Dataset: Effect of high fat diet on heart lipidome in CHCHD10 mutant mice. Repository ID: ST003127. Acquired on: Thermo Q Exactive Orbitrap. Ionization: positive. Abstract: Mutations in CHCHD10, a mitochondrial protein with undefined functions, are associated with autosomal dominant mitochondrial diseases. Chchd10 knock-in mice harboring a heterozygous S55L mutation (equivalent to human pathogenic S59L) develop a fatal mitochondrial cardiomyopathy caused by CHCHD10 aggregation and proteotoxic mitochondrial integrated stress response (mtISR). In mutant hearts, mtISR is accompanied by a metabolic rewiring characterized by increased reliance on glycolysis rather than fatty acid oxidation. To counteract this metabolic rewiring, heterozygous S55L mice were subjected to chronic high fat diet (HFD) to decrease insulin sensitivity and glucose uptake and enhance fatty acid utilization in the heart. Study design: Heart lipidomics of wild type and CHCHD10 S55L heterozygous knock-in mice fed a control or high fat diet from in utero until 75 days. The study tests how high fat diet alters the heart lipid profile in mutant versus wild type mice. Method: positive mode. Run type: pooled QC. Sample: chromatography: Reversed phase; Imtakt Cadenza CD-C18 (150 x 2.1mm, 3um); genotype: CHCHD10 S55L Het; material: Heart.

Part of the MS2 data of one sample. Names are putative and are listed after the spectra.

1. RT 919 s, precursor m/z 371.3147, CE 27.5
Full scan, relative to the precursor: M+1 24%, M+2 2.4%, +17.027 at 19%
129.0544 999 C6H9O3+
147.0649 762 C6H11O4+
111.0439 365 C6H7O2+
101.0596 276 C5H9O2+
71.0855 235 C5H11+
57.0702 165 C4H9+ (*CCCC)
83.0491 23
55.0545 18 C4H7+
113.1322 14
268.2618 10
2. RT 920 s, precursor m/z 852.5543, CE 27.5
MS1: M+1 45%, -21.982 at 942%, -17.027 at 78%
575.5018 999 C37H67O4+
283.0182 713
184.0732 367
669.4822 314 C38H70O7P+
146.9816 312
86.0963 204
81.0699 165 C6H9+
570.5436 119 C35H72NO4+
95.0855 116 C7H11+
123.1166 113 C9H15+
109.1011 105 C8H13+
67.0544 102 C5H7+
71.0855 89 C5H11+
83.0854 85 C6H11+
57.0701 80 C4H9+
97.1010 68 C7H13+
576.5057 68
63.9444 35
3. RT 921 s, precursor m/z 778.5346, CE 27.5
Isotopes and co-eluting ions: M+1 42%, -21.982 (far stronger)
146.9815 999 C2H5NaO4P+
595.4682 593
86.0963 281 C5H12N+
573.4861 183
184.0730 169
719.4604 105 C39H69NaO8P+ (C3H9N lost)
95.0853 37
778.5335 37 precursor
81.0702 27
465.2379 20
83.0853 19
109.1010 15
164.9922 15
237.2205 14
69.0699 14
596.4697 14
59.0494 13
121.1012 12

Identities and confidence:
1 (371.3147): Putatively Di(2-ethylhexyl) adipate (C22H42O4, [M+H]+): C(C)CCC(CC)COC(=O)CCCCC(=O)OCC(CC)CCCC. Class: Lipids and lipid-like molecules > Fatty Acyls.
2 (852.5543): Composition C43H83NO13P+; not identified further. Likely class: Glycerophospholipids.
3 (778.5346): Ion C42H78NNaO8P+, likely [M+Na]+ of C42H78NO8P; structure open. Likely class: Glycerophospholipids. Confidence 0.94.
